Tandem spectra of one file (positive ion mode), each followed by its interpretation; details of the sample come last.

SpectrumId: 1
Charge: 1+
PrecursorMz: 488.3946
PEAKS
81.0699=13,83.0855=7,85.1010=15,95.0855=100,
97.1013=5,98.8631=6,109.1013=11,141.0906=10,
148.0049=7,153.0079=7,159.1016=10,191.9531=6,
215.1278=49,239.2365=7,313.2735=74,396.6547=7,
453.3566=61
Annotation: The ion is C27H54NO6+. RT = 8.0 min.
Peak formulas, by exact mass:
- 453.3566 C27H49O5+
- 313.2735 C19H37O3+
- 239.2365 C16H31O+
- 215.1278 C11H19O4+
- 159.1016 C8H15O3+
- 141.0906 C8H13O2+
- 109.1013 C8H13+
- 97.1013 C7H13+
- 95.0855 C7H11+
- 85.1010 C6H13+
- 83.0855 C6H11+
- 81.0699 C6H9+

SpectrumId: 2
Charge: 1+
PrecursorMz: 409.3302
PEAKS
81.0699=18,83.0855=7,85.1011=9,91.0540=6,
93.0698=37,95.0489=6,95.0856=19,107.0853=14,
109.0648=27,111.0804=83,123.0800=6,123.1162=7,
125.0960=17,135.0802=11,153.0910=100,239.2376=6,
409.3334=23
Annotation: The ion is C25H45O4+. RT = 8.0 min.
Peak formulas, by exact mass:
- 409.3334 C25H45O4+ (precursor)
- 239.2376 C16H31O+
- 153.0910 C9H13O2+
- 135.0802 C9H11O+
- 125.0960 C8H13O+
- 123.1162 C9H15+
- 123.0800 C8H11O+
- 111.0804 C7H11O+
- 109.0648 C7H9O+
- 107.0853 C8H11+
- 95.0856 C7H11+
- 95.0489 C6H7O+
- 93.0698 C7H9+
- 91.0540 C7H7+
- 85.1011 C6H13+
- 83.0855 C6H11+
- 81.0699 C6H9+

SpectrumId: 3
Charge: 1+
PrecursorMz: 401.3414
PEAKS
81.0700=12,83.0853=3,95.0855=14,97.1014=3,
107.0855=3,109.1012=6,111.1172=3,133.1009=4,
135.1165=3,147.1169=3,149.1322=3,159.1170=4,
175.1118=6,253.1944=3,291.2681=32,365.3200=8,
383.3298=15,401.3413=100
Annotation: The ion is C27H45O2+. RT = 8.1 min.
Peak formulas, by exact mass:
- 401.3413 C27H45O2+ (precursor)
- 383.3298 C27H43O+
- 365.3200 C27H41+
- 291.2681 C20H35O+
- 175.1118 C12H15O+
- 159.1170 C12H15+
- 149.1322 C11H17+
- 147.1169 C11H15+
- 135.1165 C10H15+
- 133.1009 C10H13+
- 111.1172 C8H15+
- 109.1012 C8H13+
- 107.0855 C8H11+
- 97.1014 C7H13+
- 95.0855 C7H11+
- 83.0853 C6H11+
- 81.0700 C6H9+

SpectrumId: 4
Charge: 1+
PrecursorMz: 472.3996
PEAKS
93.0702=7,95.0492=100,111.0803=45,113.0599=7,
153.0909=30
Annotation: Precursor ion composition C27H54NO5+; no structure assigned. RT = 8.3 min.
Peak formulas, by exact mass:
- 153.0909 C9H13O2+
- 113.0599 C6H9O2+
- 111.0803 C7H11O+
- 95.0492 C6H7O+
- 93.0702 C7H9+

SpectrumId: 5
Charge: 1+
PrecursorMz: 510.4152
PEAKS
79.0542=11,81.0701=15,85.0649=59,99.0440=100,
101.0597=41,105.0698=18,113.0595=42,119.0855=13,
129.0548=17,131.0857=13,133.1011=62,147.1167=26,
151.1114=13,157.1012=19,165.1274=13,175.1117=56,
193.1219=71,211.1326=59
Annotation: The ion is C30H56NO5+. RT = 8.3 min.
Peak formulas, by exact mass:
- 211.1326 C12H19O3+
- 193.1219 C12H17O2+
- 175.1117 C12H15O+
- 165.1274 C11H17O+
- 157.1012 C12H13+
- 151.1114 C10H15O+
- 147.1167 C11H15+
- 133.1011 C10H13+
- 131.0857 C10H11+
- 129.0548 C6H9O3+
- 119.0855 C9H11+
- 113.0595 C6H9O2+
- 105.0698 C8H9+
- 101.0597 C5H9O2+
- 99.0440 C5H7O2+
- 85.0649 C5H9O+
- 81.0701 C6H9+
- 79.0542 C6H7+

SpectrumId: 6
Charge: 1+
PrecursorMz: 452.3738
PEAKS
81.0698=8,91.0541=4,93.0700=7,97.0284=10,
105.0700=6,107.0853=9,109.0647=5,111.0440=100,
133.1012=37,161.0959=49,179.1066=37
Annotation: Best ion formula, uncertain: C27H50NO4+. RT = 8.4 min.
Peak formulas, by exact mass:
- 179.1066 C11H15O2+
- 161.0959 C11H13O+
- 133.1012 C10H13+
- 111.0440 C6H7O2+
- 109.0647 C7H9O+
- 107.0853 C8H11+
- 105.0700 C8H9+
- 97.0284 C5H5O2+
- 93.0700 C7H9+
- 91.0541 C7H7+
- 81.0698 C6H9+

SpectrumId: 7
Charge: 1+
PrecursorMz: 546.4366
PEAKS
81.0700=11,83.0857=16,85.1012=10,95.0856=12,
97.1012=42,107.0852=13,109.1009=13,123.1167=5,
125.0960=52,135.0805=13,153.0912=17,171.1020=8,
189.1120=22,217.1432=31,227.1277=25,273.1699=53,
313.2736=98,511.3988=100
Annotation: The ion is C30H60NO7+. Class: Glycerolipids. RT = 8.4 min.
Peak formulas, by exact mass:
- 511.3988 C30H55O6+
- 313.2736 C19H37O3+
- 273.1699 C14H25O5+
- 227.1277 C12H19O4+
- 217.1432 C11H21O4+
- 189.1120 C9H17O4+
- 171.1020 C9H15O3+
- 153.0912 C9H13O2+
- 135.0805 C9H11O+
- 125.0960 C8H13O+
- 123.1167 C9H15+
- 109.1009 C8H13+
- 107.0852 C8H11+
- 97.1012 C7H13+
- 95.0856 C7H11+
- 85.1012 C6H13+
- 83.0857 C6H11+
- 81.0700 C6H9+

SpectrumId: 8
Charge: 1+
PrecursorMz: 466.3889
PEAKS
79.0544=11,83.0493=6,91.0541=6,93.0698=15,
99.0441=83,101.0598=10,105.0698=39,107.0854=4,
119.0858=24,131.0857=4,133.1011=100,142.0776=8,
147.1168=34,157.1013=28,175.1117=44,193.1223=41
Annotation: The ion is C28H52NO4+. RT = 8.5 min.
Peak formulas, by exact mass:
- 193.1223 C12H17O2+
- 175.1117 C12H15O+
- 157.1013 C12H13+
- 147.1168 C11H15+
- 133.1011 C10H13+
- 131.0857 C10H11+
- 119.0858 C9H11+
- 107.0854 C8H11+
- 105.0698 C8H9+
- 101.0598 C5H9O2+
- 99.0441 C5H7O2+
- 93.0698 C7H9+
- 91.0541 C7H7+
- 83.0493 C5H7O+
- 79.0544 C6H7+

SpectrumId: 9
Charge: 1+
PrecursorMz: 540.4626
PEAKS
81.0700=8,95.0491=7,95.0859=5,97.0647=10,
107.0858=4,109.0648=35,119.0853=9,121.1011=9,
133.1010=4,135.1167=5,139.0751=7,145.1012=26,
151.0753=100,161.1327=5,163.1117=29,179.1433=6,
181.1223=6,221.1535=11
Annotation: Formula only (level 4): C32H58O5, [M+NH4]+. RT = 8.7 min.
Peak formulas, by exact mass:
- 221.1535 C14H21O2+
- 181.1223 C11H17O2+
- 179.1433 C12H19O+
- 163.1117 C11H15O+
- 161.1327 C12H17+
- 151.0753 C9H11O2+
- 145.1012 C11H13+
- 139.0751 C8H11O2+
- 135.1167 C10H15+
- 133.1010 C10H13+
- 121.1011 C9H13+
- 119.0853 C9H11+
- 109.0648 C7H9O+
- 107.0858 C8H11+
- 97.0647 C6H9O+
- 95.0859 C7H11+
- 95.0491 C6H7O+
- 81.0700 C6H9+

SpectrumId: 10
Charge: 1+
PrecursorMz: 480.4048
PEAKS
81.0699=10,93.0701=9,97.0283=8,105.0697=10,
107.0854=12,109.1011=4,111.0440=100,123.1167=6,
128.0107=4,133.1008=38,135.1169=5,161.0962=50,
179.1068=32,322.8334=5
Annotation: The ion is C29H54NO4+. RT = 8.7 min.
Peak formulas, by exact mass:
- 179.1068 C11H15O2+
- 161.0962 C11H13O+
- 135.1169 C10H15+
- 133.1008 C10H13+
- 123.1167 C9H15+
- 111.0440 C6H7O2+
- 109.1011 C8H13+
- 107.0854 C8H11+
- 105.0697 C8H9+
- 97.0283 C5H5O2+
- 93.0701 C7H9+
- 81.0699 C6H9+

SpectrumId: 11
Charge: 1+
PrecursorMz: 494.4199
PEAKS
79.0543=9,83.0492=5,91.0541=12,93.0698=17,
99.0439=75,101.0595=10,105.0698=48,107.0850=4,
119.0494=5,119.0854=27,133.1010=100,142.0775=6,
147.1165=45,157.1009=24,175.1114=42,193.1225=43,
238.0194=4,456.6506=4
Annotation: Best ion formula, uncertain: C30H56NO4+. RT = 8.8 min.
Peak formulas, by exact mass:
- 193.1225 C12H17O2+
- 175.1114 C12H15O+
- 157.1009 C12H13+
- 147.1165 C11H15+
- 133.1010 C10H13+
- 119.0854 C9H11+
- 119.0494 C8H7O+
- 107.0850 C8H11+
- 105.0698 C8H9+
- 101.0595 C5H9O2+
- 99.0439 C5H7O2+
- 93.0698 C7H9+
- 91.0541 C7H7+
- 83.0492 C5H7O+
- 79.0543 C6H7+

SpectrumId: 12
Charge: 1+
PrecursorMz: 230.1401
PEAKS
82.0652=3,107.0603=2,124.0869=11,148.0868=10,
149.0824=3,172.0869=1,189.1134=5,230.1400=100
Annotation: The ion is C12H16N5+. Class: Diazines. RT = 9.7 min.
Peak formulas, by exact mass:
- 230.1400 C12H16N5+ (precursor)
- 189.1134 C10H13N4+
- 172.0869 C10H10N3+
- 149.0824 C7H9N4+
- 148.0868 C8H10N3+
- 124.0869 C6H10N3+
- 107.0603 C6H7N2+
- 82.0652 C5H8N+

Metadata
Source given for the study: Homo sapiens
Instrument: Q Exactive
Study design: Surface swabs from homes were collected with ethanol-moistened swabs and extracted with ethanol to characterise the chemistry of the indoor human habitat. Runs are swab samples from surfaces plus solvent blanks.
Extract: ethanol
Material: surface swab
Setting: house
Project: Homechem LCMS data
Repository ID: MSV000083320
